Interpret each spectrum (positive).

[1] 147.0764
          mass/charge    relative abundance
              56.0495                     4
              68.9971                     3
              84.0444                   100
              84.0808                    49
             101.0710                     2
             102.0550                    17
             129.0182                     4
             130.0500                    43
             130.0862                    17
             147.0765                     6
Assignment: Glutamine, C5H10N2O3, [M+H]+, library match (level 2). SMILES N=C(O)CCC(N)C(=O)O. Belongs to Organic acids and derivatives / Carboxylic acids and derivatives. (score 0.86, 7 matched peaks).
Peaks:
- 147.0765 C5H11N2O3+ precursor
- 130.0500 C5H8NO3+
- 102.0550 C4H8NO2+
- 101.0710 C4H9N2O+
- 84.0444 C4H6NO+
- 56.0495 C3H6N+

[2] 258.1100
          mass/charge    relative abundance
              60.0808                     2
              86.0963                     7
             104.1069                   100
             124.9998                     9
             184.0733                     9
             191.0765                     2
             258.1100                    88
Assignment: Putatively Glycero-3-phosphocholine (C8H21NO6P, [M]+): C[N+](C)(C)CCOP(=O)(O)OCC(O)CO Isomers are not excluded. Class: Lipids and lipid-like molecules > Glycerophospholipids. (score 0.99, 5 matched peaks).
Peaks:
- 258.1100 C8H21NO6P+ precursor
- 184.0733 C5H15NO4P+
- 124.9998 C2H6O4P+
- 104.1069 C5H14NO+
- 86.0963 C5H12N+
- 60.0808 C3H10N+

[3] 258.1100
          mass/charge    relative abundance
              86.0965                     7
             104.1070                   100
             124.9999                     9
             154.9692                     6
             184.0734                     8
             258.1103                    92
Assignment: Putatively Glycero-3-phosphocholine (C8H21NO6P, [M]+): C[N+](C)(C)CCOP(=O)(O)OCC(O)CO. Compound class: Lipids and lipid-like molecules > Glycerophospholipids. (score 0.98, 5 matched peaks).
Peaks:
- 258.1103 C8H21NO6P+ precursor
- 184.0734 C5H15NO4P+
- 124.9999 C2H6O4P+
- 104.1070 C5H14NO+
- 86.0965 C5H12N+

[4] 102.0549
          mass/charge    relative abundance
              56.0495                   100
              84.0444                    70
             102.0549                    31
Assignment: Ion formula C4H8NO2+; adduct and structure open. Possibly formed in the source.
Peaks:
- 102.0549 C4H8NO2+ precursor
- 84.0444 C4H6NO+
- 56.0495 C3H6N+

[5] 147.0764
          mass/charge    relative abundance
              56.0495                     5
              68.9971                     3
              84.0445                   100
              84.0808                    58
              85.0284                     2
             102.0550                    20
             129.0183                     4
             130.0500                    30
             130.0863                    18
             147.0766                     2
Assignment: Best structure, with high confidence: Glutamine, NC(=O)CCC(N)C(=O)O (C5H10N2O3, [M+H]+). Likely class: Carboxylic acids and derivatives.
Possible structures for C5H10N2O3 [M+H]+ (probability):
- Glutamine, NC(=O)CCC(N)C(=O)O 0.92
- something else 0.08
Peaks:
- 147.0766 C5H11N2O3+ precursor
- 130.0500 C5H8NO3+
- 102.0550 C4H8NO2+
- 84.0445 C4H6NO+
- 56.0495 C3H6N+

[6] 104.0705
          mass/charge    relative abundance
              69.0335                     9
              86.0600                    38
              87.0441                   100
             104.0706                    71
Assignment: C4H10NO2+; most likely C4H9NO2 as [M+H]+. No structure assigned.
Possible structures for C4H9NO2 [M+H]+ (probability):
- gamma-Aminobutyric acid, NCCCC(=O)O 0.37
- something else 0.63
Peaks:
- 104.0706 C4H10NO2+ precursor
- 87.0441 C4H7O2+
- 86.0600 C4H8NO+
- 69.0335 C4H5O+

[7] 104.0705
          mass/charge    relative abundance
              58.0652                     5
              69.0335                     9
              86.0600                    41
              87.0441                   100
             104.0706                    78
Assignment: C4H10NO2+; most likely C4H9NO2 as [M+H]+. No structure assigned.
Possible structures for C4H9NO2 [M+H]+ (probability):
- gamma-Aminobutyric acid, NCCCC(=O)O 0.37
- something else 0.63
Peaks:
- 104.0706 C4H10NO2+ precursor
- 87.0441 C4H7O2+
- 86.0600 C4H8NO+
- 69.0335 C4H5O+
- 58.0652 C3H8N+

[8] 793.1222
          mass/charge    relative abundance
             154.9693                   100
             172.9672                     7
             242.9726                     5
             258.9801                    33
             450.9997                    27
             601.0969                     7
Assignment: No confident match or formula.

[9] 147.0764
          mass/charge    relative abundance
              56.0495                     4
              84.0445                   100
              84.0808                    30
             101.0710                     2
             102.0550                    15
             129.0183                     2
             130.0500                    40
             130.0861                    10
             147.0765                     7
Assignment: Putatively Glutamine (C5H10N2O3, [M+H]+): N=C(O)CCC(N)C(=O)O. Belongs to Organic acids and derivatives / Carboxylic acids and derivatives. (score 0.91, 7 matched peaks).
Peaks:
- 147.0765 C5H11N2O3+ precursor
- 130.0500 C5H8NO3+
- 102.0550 C4H8NO2+
- 101.0710 C4H9N2O+
- 84.0445 C4H6NO+
- 56.0495 C3H6N+

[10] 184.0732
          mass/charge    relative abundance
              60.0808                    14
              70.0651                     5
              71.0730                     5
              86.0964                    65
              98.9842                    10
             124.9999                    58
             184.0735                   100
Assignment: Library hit: Phosphocholine; C5H15NO4P; [M]+; C[N+](C)(C)CCOP(=O)(O)O. Class: Organonitrogen compounds. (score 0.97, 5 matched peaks).
Peaks:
- 184.0735 C5H15NO4P+ precursor
- 124.9999 C2H6O4P+
- 98.9842 H4O4P+
- 86.0964 C5H12N+
- 60.0808 C3H10N+ protonated trimethylamine

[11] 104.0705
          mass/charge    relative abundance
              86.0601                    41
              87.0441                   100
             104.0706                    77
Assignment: C4H10NO2+; most likely C4H9NO2 as [M+H]+. No structure assigned.
Possible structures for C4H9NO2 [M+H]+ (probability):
- gamma-Aminobutyric acid, NCCCC(=O)O 0.37
- something else 0.63
Peaks:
- 104.0706 C4H10NO2+ precursor
- 87.0441 C4H7O2+
- 86.0601 C4H8NO+

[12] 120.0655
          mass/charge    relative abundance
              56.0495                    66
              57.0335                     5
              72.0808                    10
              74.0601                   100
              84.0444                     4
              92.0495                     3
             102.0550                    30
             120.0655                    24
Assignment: C4H10NO3+; most likely C4H9NO3 as [M+H]+. No structure assigned. Likely class: Carboxylic acids and derivatives.
Possible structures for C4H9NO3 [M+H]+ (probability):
- threonine, CC(O)C(N)C(=O)O 0.16
- something else 0.84
Peaks:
- 120.0655 C4H10NO3+ precursor
- 102.0550 C4H8NO2+
- 84.0444 C4H6NO+
- 74.0601 C3H8NO+
- 57.0335 C3H5O+
- 56.0495 C3H6N+

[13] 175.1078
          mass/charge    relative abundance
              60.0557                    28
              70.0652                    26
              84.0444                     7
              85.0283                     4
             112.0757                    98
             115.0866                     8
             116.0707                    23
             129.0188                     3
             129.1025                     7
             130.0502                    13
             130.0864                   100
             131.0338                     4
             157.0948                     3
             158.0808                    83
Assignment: Ion formula C7H15N2O3+; adduct and structure open. Likely class: Carboxylic acids and derivatives.
Peaks:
- 158.0808 C7H12NO3+
- 130.0864 C6H12NO2+
- 130.0502 C5H8NO3+
- 129.1025 C6H13N2O+
- 116.0707 C5H10NO2+
- 115.0866 C5H11N2O+
- 112.0757 C6H10NO+
- 85.0283 C4H5O2+
- 84.0444 C4H6NO+
- 70.0652 C4H8N+

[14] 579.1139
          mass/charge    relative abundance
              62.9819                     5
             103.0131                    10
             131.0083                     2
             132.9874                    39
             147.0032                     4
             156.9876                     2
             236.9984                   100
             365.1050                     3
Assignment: Unassigned.

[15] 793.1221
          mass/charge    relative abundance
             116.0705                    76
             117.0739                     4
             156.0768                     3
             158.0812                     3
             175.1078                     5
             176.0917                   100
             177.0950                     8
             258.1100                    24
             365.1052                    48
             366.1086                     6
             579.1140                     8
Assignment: Unknown.

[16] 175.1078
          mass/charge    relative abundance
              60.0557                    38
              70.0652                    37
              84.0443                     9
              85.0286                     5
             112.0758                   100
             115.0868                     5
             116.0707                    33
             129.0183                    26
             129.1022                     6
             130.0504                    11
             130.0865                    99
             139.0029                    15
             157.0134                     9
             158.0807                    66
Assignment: Ion formula C7H15N2O3+; adduct and structure open. Likely class: Carboxylic acids and derivatives.
Peaks:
- 158.0807 C7H12NO3+
- 130.0865 C6H12NO2+
- 130.0504 C5H8NO3+
- 129.1022 C6H13N2O+
- 116.0707 C5H10NO2+
- 115.0868 C5H11N2O+
- 112.0758 C6H10NO+
- 85.0286 C4H5O2+
- 84.0443 C4H6NO+
- 70.0652 C4H8N+

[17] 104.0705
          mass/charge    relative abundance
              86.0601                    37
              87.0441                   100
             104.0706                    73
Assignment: C4H10NO2+; most likely C4H9NO2 as [M+H]+. No structure assigned.
Possible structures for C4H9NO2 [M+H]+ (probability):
- gamma-Aminobutyric acid, NCCCC(=O)O 0.37
- something else 0.63
Peaks:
- 104.0706 C4H10NO2+ precursor
- 87.0441 C4H7O2+
- 86.0601 C4H8NO+

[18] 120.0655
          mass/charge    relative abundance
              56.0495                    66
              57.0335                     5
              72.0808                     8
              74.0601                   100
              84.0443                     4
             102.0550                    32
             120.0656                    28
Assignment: C4H10NO3+; most likely C4H9NO3 as [M+H]+. No structure assigned. Likely class: Carboxylic acids and derivatives.
Possible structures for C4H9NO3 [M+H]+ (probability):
- threonine, CC(O)C(N)C(=O)O 0.16
- something else 0.84
Peaks:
- 120.0656 C4H10NO3+ precursor
- 102.0550 C4H8NO2+
- 84.0443 C4H6NO+
- 74.0601 C3H8NO+
- 57.0335 C3H5O+
- 56.0495 C3H6N+

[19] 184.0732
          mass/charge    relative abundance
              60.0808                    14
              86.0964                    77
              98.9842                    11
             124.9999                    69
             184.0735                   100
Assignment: Best structure, with high confidence: Phosphocholine, C[N+](C)(C)CCOP(=O)([O-])O (C5H15NO4P, [M]+).
Possible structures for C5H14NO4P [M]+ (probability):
- Phosphocholine, C[N+](C)(C)CCOP(=O)([O-])O 0.97
- something else 0.03
Peaks:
- 184.0735 C5H15NO4P+ precursor
- 124.9999 C2H6O4P+
- 98.9842 H4O4P+
- 86.0964 C5H12N+
- 60.0808 C3H10N+ protonated trimethylamine

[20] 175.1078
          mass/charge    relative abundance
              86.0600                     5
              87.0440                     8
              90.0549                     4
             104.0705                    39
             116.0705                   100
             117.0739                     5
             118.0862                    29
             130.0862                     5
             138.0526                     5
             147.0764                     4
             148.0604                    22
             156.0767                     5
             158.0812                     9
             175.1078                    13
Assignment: C7H15N2O3+; most likely C7H14N2O3 as [M+H]+. No structure assigned. Likely class: Carboxylic acids and derivatives.
Peaks:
- 175.1078 C7H15N2O3+ precursor
- 158.0812 C7H12NO3+
- 130.0862 C6H12NO2+
- 118.0862 C5H12NO2+
- 116.0705 C5H10NO2+
- 104.0705 C4H10NO2+
- 87.0440 C4H7O2+
- 86.0600 C4H8NO+
